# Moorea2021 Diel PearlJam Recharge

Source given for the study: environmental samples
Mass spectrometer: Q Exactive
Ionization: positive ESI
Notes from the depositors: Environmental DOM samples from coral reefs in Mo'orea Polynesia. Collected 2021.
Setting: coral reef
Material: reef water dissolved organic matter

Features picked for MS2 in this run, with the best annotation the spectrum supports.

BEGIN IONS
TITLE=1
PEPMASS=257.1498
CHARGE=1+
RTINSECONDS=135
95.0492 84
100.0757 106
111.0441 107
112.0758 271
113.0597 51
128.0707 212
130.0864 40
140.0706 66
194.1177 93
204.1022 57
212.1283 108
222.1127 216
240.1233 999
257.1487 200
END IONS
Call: The ion is C12H21N2O4+. (p = 0.99).
Peaks: 95.0492 C6H7O+ | 100.0757 C5H10NO+ | 111.0441 C6H7O2+ | 112.0758 C6H10NO+ | 113.0597 C6H9O2+ | 128.0707 C6H10NO2+ | 130.0864 C6H12NO2+ | 140.0706 C7H10NO2+ | 194.1177 C11H16NO2+ (loss of CH5NO2) | 204.1022 C12H14NO2+ (loss of 2 H2O + NH3) | 212.1283 C11H18NO3+ (loss of CH3NO) | 222.1127 C12H16NO3+ (loss of H2O + NH3) | 240.1233 C12H18NO4+ (loss of NH3) | 257.1487 C12H21N2O4+ precursor

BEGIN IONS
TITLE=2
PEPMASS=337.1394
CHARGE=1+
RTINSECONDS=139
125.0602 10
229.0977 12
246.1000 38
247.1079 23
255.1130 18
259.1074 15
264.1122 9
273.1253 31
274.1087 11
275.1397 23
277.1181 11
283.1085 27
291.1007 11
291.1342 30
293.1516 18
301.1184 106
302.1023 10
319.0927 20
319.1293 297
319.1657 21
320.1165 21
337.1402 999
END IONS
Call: Ion C16H21N2O6+, likely [M+H]+ of C16H20N2O6; structure open. (p = 0.77).
Peaks: 246.1000 C13H14N2O3+• | 247.1079 C13H15N2O3+ (loss of C3H6O3) | 255.1130 C15H15N2O2+ (loss of CH6O4) | 259.1074 C14H15N2O3+ (loss of C2H6O3) | 275.1397 C15H19N2O3+ (loss of CH2O3) | 283.1085 C16H15N2O3+ (loss of 3 H2O) | 291.1342 C15H19N2O4+ (loss of CH2O2) | 301.1184 C16H17N2O4+ (loss of 2 H2O) | 319.1293 C16H19N2O5+ (loss of H2O) | 337.1402 C16H21N2O6+ precursor

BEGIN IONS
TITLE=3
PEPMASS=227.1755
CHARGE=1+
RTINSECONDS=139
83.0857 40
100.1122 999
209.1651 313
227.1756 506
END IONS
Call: The ion is C12H23N2O2+. (p = 1.00).
Peaks: 100.1122 C6H14N+ | 209.1651 C12H21N2O+ (loss of H2O) | 227.1756 C12H23N2O2+ precursor

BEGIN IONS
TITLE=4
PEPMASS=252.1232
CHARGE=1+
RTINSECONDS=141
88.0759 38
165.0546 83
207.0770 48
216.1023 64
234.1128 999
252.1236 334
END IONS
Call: Ion C13H18NO4+, likely [M+H]+ of C13H17NO4; structure open. (p = 0.95).
Peaks: 165.0546 C9H9O3+ (loss of C4H9NO) | 216.1023 C13H14NO2+ (loss of 2 H2O) | 234.1128 C13H16NO3+ (loss of H2O) | 252.1236 C13H18NO4+ precursor

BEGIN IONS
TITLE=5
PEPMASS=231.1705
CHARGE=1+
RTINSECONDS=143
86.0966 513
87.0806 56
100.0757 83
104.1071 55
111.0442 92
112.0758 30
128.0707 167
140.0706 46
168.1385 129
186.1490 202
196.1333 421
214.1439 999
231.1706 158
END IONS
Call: Ion C11H23N2O3+, likely [M+H]+ of C11H22N2O3; structure open. Likely class: Fatty Acyls. (p = 0.73).
Possible structures for C11H22N2O3 [M+H]+ (probability): NC(=O)CCCCC(=O)NCCCCCO (in silico) 0.14 | not listed 0.86
Peaks: 86.0966 C5H12N+ | 87.0806 C5H11O+ | 100.0757 C5H10NO+ | 104.1071 C5H14NO+ | 111.0442 C6H7O2+ | 128.0707 C6H10NO2+ | 168.1385 C10H18NO+ (loss of CH5NO2) | 186.1490 C10H20NO2+ (loss of CH3NO) | 196.1333 C11H18NO2+ (loss of H2O + NH3) | 214.1439 C11H20NO3+ (loss of NH3) | 231.1706 C11H23N2O3+ precursor

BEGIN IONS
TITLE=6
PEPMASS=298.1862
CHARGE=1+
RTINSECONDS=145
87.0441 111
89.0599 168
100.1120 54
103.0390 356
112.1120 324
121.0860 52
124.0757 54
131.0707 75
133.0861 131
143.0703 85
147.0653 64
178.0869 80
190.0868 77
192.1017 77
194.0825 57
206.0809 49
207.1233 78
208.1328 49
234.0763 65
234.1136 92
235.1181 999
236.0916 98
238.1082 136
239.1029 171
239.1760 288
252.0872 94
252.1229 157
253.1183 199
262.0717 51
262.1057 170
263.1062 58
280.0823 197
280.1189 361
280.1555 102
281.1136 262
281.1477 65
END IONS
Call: The ion is C12H28NO7+. (p = 0.91).
Peaks: 87.0441 C4H7O2+ | 89.0599 C4H9O2+ | 103.0390 C4H7O3+ | 121.0860 C5H13O3+ | 131.0707 C6H11O3+ | 133.0861 C6H13O3+ | 143.0703 C7H11O3+ | 147.0653 C6H11O4+ | 207.1233 C9H19O5+ (loss of C3H9NO2) | 208.1328 C12H18NO2+ (loss of H10O5) | 235.1181 C10H19O6+ (loss of C2H9NO)

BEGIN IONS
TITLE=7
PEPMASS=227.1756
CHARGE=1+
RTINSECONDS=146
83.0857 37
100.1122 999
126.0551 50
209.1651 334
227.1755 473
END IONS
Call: The ion is C12H23N2O2+. (p = 1.00).
Peaks: 100.1122 C6H14N+ | 126.0551 C6H8NO2+ | 209.1651 C12H21N2O+ (loss of H2O) | 227.1755 C12H23N2O2+ precursor

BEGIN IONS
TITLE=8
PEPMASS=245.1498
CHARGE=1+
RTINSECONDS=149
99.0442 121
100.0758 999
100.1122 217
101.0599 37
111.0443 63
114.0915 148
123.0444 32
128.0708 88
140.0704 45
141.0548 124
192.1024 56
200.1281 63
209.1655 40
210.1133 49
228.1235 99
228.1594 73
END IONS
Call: The ion is C11H21N2O4+. (p = 0.99).
Peaks: 99.0442 C5H7O2+ | 100.0758 C5H10NO+ | 100.1122 C6H14N+ | 111.0443 C6H7O2+ | 114.0915 C6H12NO+ | 128.0708 C6H10NO2+ | 140.0704 C7H10NO2+ | 141.0548 C7H9O3+ | 192.1024 C11H14NO2+ (loss of 2 H2O + NH3) | 200.1281 C10H18NO3+ (loss of CH3NO) | 210.1133 C11H16NO3+ (loss of H2O + NH3) | 228.1235 C11H18NO4+ (loss of NH3)

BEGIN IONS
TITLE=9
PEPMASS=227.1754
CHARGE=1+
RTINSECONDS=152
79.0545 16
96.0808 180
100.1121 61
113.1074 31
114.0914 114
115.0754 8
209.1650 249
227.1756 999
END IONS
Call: The ion is C12H23N2O2+. (p = 0.99).
Peaks: 79.0545 C6H7+ | 96.0808 C6H10N+ | 100.1121 C6H14N+ | 113.1074 C6H13N2+ | 114.0914 C6H12NO+ | 209.1650 C12H21N2O+ (loss of H2O) | 227.1756 C12H23N2O2+ precursor

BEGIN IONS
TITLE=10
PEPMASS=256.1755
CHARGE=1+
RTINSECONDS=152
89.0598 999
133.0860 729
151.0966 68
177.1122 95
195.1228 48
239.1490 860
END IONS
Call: Best structure, with high confidence: pentaethylene glycol, OCCOCCOCCOCCOCCO (C10H22O6, [M+NH4]+). Likely class: Organooxygen compounds. (p = 0.91).
Possible structures for C10H22O6 [M+NH4]+ (probability): pentaethylene glycol, OCCOCCOCCOCCOCCO 0.91 | not listed 0.09
Peaks: 89.0598 C4H9O2+ (*CCOCCO) | 133.0860 C6H13O3+ (*CCOCCOCCO) | 151.0966 C6H15O4+ (*OCCOCCOCCO) | 177.1122 C8H17O4+ (*CCOCCOCCOCCO) | 195.1228 C8H19O5+ (*OCCOCCOCCOCCO) | 239.1490 C10H23O6+ (loss of NH3)

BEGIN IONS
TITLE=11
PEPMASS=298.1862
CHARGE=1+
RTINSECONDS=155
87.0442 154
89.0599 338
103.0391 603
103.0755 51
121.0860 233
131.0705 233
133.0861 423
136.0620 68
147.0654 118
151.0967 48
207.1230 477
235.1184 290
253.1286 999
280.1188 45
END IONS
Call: Ion C12H28NO7+, likely [M+NH4]+ of C12H24O7; structure open. (p = 0.97).
Possible structures for C12H24O7 [M+NH4]+ (probability): CCOC(=O)COCCOCCOCCOCCO 0.48 | not listed 0.52
Peaks: 87.0442 C4H7O2+ | 89.0599 C4H9O2+ | 103.0391 C4H7O3+ | 103.0755 C5H11O2+ | 121.0860 C5H13O3+ | 131.0705 C6H11O3+ | 133.0861 C6H13O3+ | 147.0654 C6H11O4+ | 151.0967 C6H15O4+ | 207.1230 C9H19O5+ (loss of C3H9NO2) | 235.1184 C10H19O6+ (loss of C2H9NO) | 253.1286 C10H21O7+ (loss of C2H7N)

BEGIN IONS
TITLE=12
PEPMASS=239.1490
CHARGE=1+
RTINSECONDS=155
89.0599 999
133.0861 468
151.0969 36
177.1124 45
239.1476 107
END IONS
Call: The ion is C10H23O6+. May be an in-source fragment. (p = 1.00).
Peaks: 89.0599 C4H9O2+ | 133.0861 C6H13O3+ | 177.1124 C8H17O4+ (loss of C2H6O2) | 239.1476 C10H23O6+ precursor

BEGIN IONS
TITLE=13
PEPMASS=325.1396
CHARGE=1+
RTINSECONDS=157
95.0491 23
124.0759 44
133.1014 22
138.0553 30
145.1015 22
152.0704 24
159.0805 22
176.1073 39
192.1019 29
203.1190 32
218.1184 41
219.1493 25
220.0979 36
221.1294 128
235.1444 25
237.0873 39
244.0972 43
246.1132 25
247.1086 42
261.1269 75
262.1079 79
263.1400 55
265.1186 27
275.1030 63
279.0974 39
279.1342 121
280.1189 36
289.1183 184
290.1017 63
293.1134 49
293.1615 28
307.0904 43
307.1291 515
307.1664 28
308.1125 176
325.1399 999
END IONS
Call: The ion is C15H21N2O6+. (p = 0.99).
Peaks: 95.0491 C6H7O+ | 124.0759 C7H10NO+ | 133.1014 C10H13+ | 138.0553 C7H8NO2+ | 145.1015 C11H13+ | 152.0704 C8H10NO2+ | 159.0805 C11H11O+ | 176.1073 C11H14NO+ | 192.1019 C11H14NO2+ | 203.1190 C12H15N2O+ | 218.1184 C13H16NO2+ | 219.1493 C13H19N2O+ | 220.0979 C12H14NO3+ | 221.1294 C12H17N2O2+ | 235.1444 C13H19N2O2+ (loss of C2H2O4) | 237.0873 C11H13N2O4+ (loss of C4H8O2) | 244.0972 C14H14NO3+ (loss of CH7NO3) | 246.1132 C14H16NO3+ (loss of CH5NO3) | 247.1086 C13H15N2O3+ (loss of C2H6O3) | 262.1079 C14H16NO4+ (loss of CH5NO2) | 263.1400 C14H19N2O3+ (loss of CH2O3) | 265.1186 C13H17N2O4+ (loss of C2H4O2) | 275.1030 C14H15N2O4+ (loss of CH6O2) | 279.0974 C13H15N2O5+ (loss of C2H6O) | 279.1342 C14H19N2O4+ (loss of CH2O2) | 280.1189 C14H18NO5+ (loss of CH3NO) | 289.1183 C15H17N2O4+ (loss of 2 H2O) | 290.1017 C15H16NO5+ (loss of H2O + NH3) | 293.1134 C14H17N2O5+ (loss of CH4O) | 307.1291 C15H19N2O5+ (loss of H2O) | 308.1125 C15H18NO6+ (loss of NH3) | 325.1399 C15H21N2O6+ precursor

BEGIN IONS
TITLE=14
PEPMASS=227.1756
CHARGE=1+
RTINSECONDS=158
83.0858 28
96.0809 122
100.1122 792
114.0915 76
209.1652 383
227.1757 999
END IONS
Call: The ion is C12H23N2O2+. (p = 1.00).
Peaks: 96.0809 C6H10N+ | 100.1122 C6H14N+ | 114.0915 C6H12NO+ | 209.1652 C12H21N2O+ (loss of H2O) | 227.1757 C12H23N2O2+ precursor

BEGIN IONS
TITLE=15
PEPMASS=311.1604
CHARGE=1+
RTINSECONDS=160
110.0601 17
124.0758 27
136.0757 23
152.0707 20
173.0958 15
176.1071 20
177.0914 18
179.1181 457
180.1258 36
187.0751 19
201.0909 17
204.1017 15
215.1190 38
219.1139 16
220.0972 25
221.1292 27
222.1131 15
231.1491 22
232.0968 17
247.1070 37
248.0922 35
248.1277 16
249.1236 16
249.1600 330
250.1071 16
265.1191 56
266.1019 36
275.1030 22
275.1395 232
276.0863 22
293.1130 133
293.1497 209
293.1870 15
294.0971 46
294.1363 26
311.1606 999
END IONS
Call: Ion formula probably C15H23N2O5+. (p = 0.65).
Peaks: 124.0758 C7H10NO+ | 136.0757 C8H10NO+ | 152.0707 C8H10NO2+ | 176.1071 C11H14NO+ | 179.1181 C10H15N2O+ | 187.0751 C12H11O2+ | 215.1190 C13H15N2O+ (loss of C2H8O4) | 220.0972 C12H14NO3+ (loss of C3H9NO2) | 221.1292 C12H17N2O2+ (loss of C3H6O3) | 231.1491 C14H19N2O+ (loss of CH4O4) | 247.1070 C13H15N2O3+ (loss of C2H8O2) | 248.0922 C13H14NO4+ (loss of C2H9NO) | 249.1600 C14H21N2O2+ (loss of CH2O3) | 265.1191 C13H17N2O4+ (loss of C2H6O) | 266.1019 C13H16NO5+ (loss of C2H7N) | 275.1395 C15H19N2O3+ (loss of 2 H2O) | 293.1497 C15H21N2O4+ (loss of H2O) | 311.1606 C15H23N2O5+ precursor

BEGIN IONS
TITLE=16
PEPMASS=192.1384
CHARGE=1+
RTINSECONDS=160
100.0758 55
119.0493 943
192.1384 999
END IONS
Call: The ion is C12H18NO+. Likely class: Benzene and substituted derivatives. (p = 1.00).
Peaks: 100.0758 C5H10NO+ (loss of C7H8) | 119.0493 C8H7O+ (loss of C4H11N) | 192.1384 C12H18NO+ precursor

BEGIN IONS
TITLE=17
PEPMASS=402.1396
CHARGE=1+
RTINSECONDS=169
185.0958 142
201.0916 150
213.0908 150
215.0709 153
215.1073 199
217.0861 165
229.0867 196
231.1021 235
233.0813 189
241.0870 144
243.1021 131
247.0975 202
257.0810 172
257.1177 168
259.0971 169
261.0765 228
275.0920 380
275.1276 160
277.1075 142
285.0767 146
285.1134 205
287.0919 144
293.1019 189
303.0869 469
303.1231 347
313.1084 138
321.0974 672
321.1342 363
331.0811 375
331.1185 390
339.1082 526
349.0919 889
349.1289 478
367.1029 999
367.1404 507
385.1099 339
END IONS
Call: Ion C17H24NO10+, likely [M+NH4]+ of C17H20O10; structure open. (p = 0.98).
Peaks: 185.0958 C13H13O+ | 201.0916 C13H13O2+ | 213.0908 C14H13O2+ | 215.0709 C13H11O3+ | 215.1073 C14H15O2+ | 217.0861 C13H13O3+ | 229.0867 C14H13O3+ | 231.1021 C14H15O3+ | 233.0813 C13H13O4+ | 241.0870 C15H13O3+ | 243.1021 C15H15O3+ | 247.0975 C14H15O4+ | 257.0810 C15H13O4+ | 257.1177 C16H17O3+ | 259.0971 C15H15O4+ | 261.0765 C14H13O5+ | 275.0920 C15H15O5+ | 275.1276 C16H19O4+ | 277.1075 C15H17O5+ | 285.0767 C16H13O5+ | 287.0919 C16H15O5+ | 293.1019 C15H17O6+ | 303.0869 C16H15O6+ (loss of CH9NO4) | 321.0974 C16H17O7+ (loss of CH7NO3) | 331.0811 C17H15O7+ (loss of H9NO3) | 339.1082 C16H19O8+ (loss of CH5NO2) | 349.0919 C17H17O8+ (loss of 2 H2O + NH3) | 367.1029 C17H19O9+ (loss of H2O + NH3)

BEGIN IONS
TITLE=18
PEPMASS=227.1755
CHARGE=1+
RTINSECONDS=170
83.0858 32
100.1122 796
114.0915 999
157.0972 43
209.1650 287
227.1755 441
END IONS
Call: The ion is C12H23N2O2+. (p = 0.99).
Peaks: 100.1122 C6H14N+ | 114.0915 C6H12NO+ | 157.0972 C7H13N2O2+ (loss of C5H10) | 209.1650 C12H21N2O+ (loss of H2O) | 227.1755 C12H23N2O2+ precursor
